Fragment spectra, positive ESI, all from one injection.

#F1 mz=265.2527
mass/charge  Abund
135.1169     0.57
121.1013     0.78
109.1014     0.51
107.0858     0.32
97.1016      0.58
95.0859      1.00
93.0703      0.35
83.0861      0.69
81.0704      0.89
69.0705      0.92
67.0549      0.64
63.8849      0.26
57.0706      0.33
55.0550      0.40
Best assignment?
[M+H-H2O]+ of FA 18:1, C18H34O2; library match, given at the level the spectrum supports. RT 6.1 min.
Annotated peaks: 135.1169 C10H15+; 109.1014 C8H13+; 107.0858 C8H11+; 97.1016 C7H13+; 95.0859 C7H11+; 93.0703 C7H9+; 83.0861 C6H11+; 81.0704 C6H9+; 69.0705 C5H9+; 67.0549 C5H7+; 57.0706 C4H9+; 55.0550 C4H7+

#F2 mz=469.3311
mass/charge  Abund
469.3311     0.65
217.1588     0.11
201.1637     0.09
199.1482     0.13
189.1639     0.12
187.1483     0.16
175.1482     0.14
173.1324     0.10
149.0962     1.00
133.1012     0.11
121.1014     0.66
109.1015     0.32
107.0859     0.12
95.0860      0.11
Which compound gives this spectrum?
C30H44O4, [M+H]+: CC1(C(=O)O)CCC2(C)CCC3(C)C(=C2C1)CC(=O)C1C2(C)CCC(=O)C(C)(C)C2CCC13C or an isomer (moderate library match). RT 6.2 min.
Annotated peaks: 469.3311 C30H45O4+ precursor; 217.1588 C15H21O+; 199.1482 C15H19+; 189.1639 C14H21+; 187.1483 C14H19+; 175.1482 C13H19+; 173.1324 C13H17+; 149.0962 C10H13O+; 109.1015 C8H13+; 107.0859 C8H11+; 95.0860 C7H11+

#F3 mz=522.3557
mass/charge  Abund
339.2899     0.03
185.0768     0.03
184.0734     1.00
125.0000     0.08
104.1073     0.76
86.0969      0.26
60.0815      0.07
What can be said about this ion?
lysophosphatidylcholine; LPC 18:1; C26H52NO7P; [M+H]+. RT 6.2 min.
Annotated peaks: 184.0734 C5H15NO4P+; 125.0000 C2H6O4P+; 104.1073 C5H14NO+; 86.0969 C5H12N+; 60.0815 C3H10N+

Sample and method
Source: Euphorbiaceae
Instrument: Q-Exactive Plus
Preparation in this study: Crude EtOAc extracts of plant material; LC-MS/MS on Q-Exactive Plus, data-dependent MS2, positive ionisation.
Run details: setting: New Caledonia; method: Q-Exactive Plus, ddMS2, positive mode; material: plant crude extract; extract: ethyl acetate
Study: New Caledonian Euphorbiaceae part2
Repository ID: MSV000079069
